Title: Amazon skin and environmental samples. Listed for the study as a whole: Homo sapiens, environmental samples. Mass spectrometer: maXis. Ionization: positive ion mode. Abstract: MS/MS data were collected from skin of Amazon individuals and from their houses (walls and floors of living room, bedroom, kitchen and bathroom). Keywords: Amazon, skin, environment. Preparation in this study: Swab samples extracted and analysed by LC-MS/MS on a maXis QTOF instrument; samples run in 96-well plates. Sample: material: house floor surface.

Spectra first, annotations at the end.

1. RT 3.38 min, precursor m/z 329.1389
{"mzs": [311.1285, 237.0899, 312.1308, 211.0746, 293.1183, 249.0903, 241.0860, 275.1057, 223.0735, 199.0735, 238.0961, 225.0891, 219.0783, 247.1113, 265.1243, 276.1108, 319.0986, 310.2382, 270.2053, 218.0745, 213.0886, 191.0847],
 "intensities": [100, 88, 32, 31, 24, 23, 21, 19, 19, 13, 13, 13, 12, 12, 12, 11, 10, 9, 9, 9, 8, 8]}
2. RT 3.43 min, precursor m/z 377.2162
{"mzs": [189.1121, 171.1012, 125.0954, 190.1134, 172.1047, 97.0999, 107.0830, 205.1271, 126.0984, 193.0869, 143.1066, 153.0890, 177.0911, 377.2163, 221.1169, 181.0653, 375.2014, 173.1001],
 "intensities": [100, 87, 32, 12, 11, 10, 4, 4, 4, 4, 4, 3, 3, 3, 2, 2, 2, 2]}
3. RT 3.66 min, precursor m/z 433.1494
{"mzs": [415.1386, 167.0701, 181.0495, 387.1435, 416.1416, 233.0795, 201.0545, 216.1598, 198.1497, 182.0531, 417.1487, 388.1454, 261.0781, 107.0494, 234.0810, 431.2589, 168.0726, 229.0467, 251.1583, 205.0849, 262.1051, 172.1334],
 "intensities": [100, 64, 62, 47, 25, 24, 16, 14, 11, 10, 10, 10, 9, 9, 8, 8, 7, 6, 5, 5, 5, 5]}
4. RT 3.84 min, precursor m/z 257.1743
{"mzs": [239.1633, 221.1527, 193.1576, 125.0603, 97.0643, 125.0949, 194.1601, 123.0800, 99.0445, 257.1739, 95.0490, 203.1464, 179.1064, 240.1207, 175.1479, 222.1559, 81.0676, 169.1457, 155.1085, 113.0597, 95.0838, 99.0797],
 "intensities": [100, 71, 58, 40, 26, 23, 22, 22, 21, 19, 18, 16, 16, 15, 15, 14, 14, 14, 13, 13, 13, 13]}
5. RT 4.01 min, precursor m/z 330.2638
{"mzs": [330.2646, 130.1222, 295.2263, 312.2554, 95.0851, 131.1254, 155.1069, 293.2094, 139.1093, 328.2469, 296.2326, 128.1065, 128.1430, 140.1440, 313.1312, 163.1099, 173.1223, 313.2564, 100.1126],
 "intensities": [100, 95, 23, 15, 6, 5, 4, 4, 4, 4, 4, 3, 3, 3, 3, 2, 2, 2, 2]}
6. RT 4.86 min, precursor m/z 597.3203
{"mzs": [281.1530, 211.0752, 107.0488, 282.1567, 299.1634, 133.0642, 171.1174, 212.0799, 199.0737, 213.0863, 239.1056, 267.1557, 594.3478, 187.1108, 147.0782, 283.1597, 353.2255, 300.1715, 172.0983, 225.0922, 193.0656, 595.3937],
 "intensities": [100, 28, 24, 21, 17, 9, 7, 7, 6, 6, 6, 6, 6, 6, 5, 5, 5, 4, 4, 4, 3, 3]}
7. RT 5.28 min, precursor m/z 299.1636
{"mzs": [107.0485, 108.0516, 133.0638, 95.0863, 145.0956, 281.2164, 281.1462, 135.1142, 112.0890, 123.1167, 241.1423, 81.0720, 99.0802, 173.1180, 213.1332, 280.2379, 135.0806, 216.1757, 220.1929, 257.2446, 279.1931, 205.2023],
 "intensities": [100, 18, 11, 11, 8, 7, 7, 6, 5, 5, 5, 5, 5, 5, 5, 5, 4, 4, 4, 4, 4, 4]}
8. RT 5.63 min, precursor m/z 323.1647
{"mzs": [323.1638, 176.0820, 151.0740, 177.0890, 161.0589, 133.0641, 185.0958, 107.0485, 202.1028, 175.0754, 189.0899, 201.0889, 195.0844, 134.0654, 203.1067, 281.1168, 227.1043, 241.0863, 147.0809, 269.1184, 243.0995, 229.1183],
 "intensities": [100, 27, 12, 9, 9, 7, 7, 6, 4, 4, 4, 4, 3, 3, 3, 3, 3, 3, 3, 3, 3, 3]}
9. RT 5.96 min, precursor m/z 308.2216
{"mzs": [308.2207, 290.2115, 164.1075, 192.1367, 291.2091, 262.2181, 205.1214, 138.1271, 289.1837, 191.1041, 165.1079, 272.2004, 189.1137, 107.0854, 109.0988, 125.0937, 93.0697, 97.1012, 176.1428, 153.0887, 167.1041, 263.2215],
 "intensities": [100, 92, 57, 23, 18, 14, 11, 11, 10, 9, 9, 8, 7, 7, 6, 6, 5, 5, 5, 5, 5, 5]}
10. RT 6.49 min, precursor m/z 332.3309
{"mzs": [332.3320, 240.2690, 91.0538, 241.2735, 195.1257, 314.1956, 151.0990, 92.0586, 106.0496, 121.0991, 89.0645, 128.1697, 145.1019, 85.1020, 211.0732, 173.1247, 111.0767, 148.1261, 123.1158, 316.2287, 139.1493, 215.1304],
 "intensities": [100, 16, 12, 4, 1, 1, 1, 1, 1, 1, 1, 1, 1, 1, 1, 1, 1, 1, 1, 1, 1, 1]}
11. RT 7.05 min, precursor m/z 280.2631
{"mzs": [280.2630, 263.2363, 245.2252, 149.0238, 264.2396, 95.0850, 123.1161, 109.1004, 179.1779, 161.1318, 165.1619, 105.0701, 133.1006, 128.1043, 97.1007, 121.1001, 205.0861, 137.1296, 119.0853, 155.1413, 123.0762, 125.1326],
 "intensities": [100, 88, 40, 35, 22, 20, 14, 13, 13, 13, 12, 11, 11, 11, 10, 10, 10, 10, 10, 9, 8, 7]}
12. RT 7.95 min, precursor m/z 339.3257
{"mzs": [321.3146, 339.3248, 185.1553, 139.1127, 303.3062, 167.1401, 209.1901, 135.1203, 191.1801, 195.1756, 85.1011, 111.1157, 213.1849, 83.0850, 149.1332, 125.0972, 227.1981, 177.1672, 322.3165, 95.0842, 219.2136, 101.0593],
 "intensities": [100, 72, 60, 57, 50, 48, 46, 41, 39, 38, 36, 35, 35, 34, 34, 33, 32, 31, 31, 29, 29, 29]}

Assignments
1 (329.1389): C19H21O5+; most likely C19H20O5 as [M+H]+. No structure assigned. Estimated probability 0.93.
Annotated peaks: 311.1285 C19H19O4+ (H2O lost) | 293.1183 C19H17O3+ (2 H2O lost) | 275.1057 C19H15O2+ (3 H2O lost) | 249.0903 C17H13O2+ (C2H8O3 lost) | 247.1113 C18H15O+ (CH6O4 lost) | 241.0860 C15H13O3+ (C4H8O2 lost) | 237.0899 C16H13O2+ (C3H8O3 lost) | 211.0746 C14H11O2+ | 191.0847 C15H11+
2 (377.2162): Ion formula C18H33O8+; adduct and structure open. Likely class: Fatty Acyls.
Annotated peaks: 377.2163 C18H33O8+ precursor | 189.1121 C9H17O4+ | 171.1012 C9H15O3+ | 125.0954 C8H13O+
3 (433.1494): C22H25O9+; most likely C22H24O9 as [M+H]+. No structure assigned.
Annotated peaks: 415.1386 C22H23O8+ (H2O lost) | 387.1435 C21H23O7+ (CH2O2 lost) | 233.0795 C13H13O4+ | 205.0849 C12H13O3+ | 201.0545 C12H9O3+ | 181.0495 C9H9O4+ | 167.0701 C9H11O3+ | 107.0494 C7H7O+
4 (257.1743): Tentative composition C14H25O4+. Estimated probability 0.81.
Annotated peaks: 257.1739 C14H25O4+ precursor | 239.1633 C14H23O3+ (H2O lost) | 221.1527 C14H21O2+ (2 H2O lost) | 193.1576 C13H21O+ (CH2O2 + H2O lost) | 179.1064 C11H15O2+ (C3H10O2 lost) | 175.1479 C13H19+ (CH6O4 lost) | 125.0603 C7H9O2+ | 123.0800 C8H11O+ | 113.0597 C6H9O2+ | 99.0797 C6H11O+ | 99.0445 C5H7O2+ | 97.0643 C6H9O+ | 95.0490 C6H7O+
5 (330.2638): Ion formula C18H36NO4+; adduct and structure open.
Annotated peaks: 330.2646 C18H36NO4+ precursor | 312.2554 C18H34NO3+ (H2O lost) | 295.2263 C18H31O3+ (H2O + NH3 lost) | 155.1069 C9H15O2+ | 130.1222 C7H16NO+ | 95.0851 C7H11+
6 (597.3203): Ion formula C38H45O6+; adduct and structure open. Estimated probability 0.96.
Annotated peaks: 353.2255 C27H29+ | 299.1634 C19H23O3+ | 281.1530 C19H21O2+ | 239.1056 C16H15O2+ | 211.0752 C14H11O2+ | 187.1108 C13H15O+ | 171.1174 C13H15+ | 133.0642 C9H9O+ | 107.0488 C7H7O+
7 (299.1636): Ion formula C19H23O3+; adduct and structure open.
Annotated peaks: 173.1180 C9H17O3+ | 135.0806 C9H11O+ | 133.0638 C9H9O+ | 123.1167 C9H15+ | 107.0485 C7H7O+ | 99.0802 C6H11O+ | 95.0863 C7H11+
8 (323.1647): Ion formula C21H23O3+; adduct and structure open. Estimated probability 0.94.
Annotated peaks: 323.1638 C21H23O3+ precursor | 281.1168 C18H17O3+ (C3H6 lost) | 269.1184 C17H17O3+ (C4H6 lost) | 241.0863 C15H13O3+ (C6H10 lost) | 203.1067 C13H15O2+ | 189.0899 C12H13O2+ | 185.0958 C13H13O+ | 176.0820 C11H12O2+• | 175.0754 C11H11O2+ | 161.0589 C10H9O2+ | 147.0809 C10H11O+ | 133.0641 C9H9O+ | 107.0485 C7H7O+
9 (308.2216): Ion formula C18H30NO3+; adduct and structure open. Estimated probability 1.00.
Annotated peaks: 308.2207 C18H30NO3+ precursor | 290.2115 C18H28NO2+ (H2O lost) | 272.2004 C18H26NO+ (2 H2O lost) | 262.2181 C17H28NO+ (CH2O2 lost) | 205.1214 C13H17O2+ | 176.1428 C12H18N+ | 164.1075 C10H14NO+ | 138.1271 C9H16N+ | 107.0854 C8H11+ | 97.1012 C7H13+ | 93.0697 C7H9+
10 (332.3309): [M]+ of C23H42N: Benzyl-dimethyl-tetradecylammonium, CCCCCCCCCCCCCC[N+](C)(C)Cc1ccccc1, or an isomer much like it. Likely class: Benzene and substituted derivatives.
Annotated peaks: 332.3320 C23H42N+ precursor | 240.2690 C16H34N+ (C7H8 lost) | 91.0538 C7H7+
Structure candidates for C23H42N [M]+, most likely first: Benzyl-dimethyl-tetradecylammonium, CCCCCCCCCCCCCC[N+](C)(C)Cc1ccccc1, p=0.91 | something else, p=0.09
11 (280.2631): Ion formula C18H34NO+; adduct and structure open. Estimated probability 0.96.
Annotated peaks: 280.2630 C18H34NO+ precursor | 263.2363 C18H31O+ (NH3 lost) | 245.2252 C18H29+ (H2O + NH3 lost) | 133.1006 C10H13+ | 125.1326 C9H17+ | 123.1161 C9H15+ | 119.0853 C9H11+ | 109.1004 C8H13+ | 105.0701 C8H9+ | 97.1007 C7H13+ | 95.0850 C7H11+
12 (339.3257): Ion formula C22H43O2+; adduct and structure open.
Annotated peaks: 339.3248 C22H43O2+ precursor | 321.3146 C22H41O+ (H2O lost) | 303.3062 C22H39+ (2 H2O lost) | 213.1849 C13H25O2+ | 209.1901 C14H25O+ | 195.1756 C13H23O+ | 149.1332 C11H17+ | 139.1127 C9H15O+ | 125.0972 C8H13O+ | 101.0593 C5H9O2+ | 85.1011 C6H13+ | 83.0850 C6H11+
